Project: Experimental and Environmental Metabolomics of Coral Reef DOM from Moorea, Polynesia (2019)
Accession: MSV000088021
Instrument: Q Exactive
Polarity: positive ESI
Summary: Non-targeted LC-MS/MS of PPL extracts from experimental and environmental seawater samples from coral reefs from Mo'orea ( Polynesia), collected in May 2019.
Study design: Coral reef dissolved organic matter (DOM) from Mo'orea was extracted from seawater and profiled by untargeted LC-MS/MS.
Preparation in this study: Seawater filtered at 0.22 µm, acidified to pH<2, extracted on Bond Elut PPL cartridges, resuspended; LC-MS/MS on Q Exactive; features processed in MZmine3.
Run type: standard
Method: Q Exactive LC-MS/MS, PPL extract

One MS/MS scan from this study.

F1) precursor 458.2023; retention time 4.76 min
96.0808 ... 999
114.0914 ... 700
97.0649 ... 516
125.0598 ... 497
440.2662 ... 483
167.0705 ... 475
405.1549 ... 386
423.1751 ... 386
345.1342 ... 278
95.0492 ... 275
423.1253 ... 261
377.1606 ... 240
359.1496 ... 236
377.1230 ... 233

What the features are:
F1 (458.2023): Composition C21H32NO10+; not identified further.
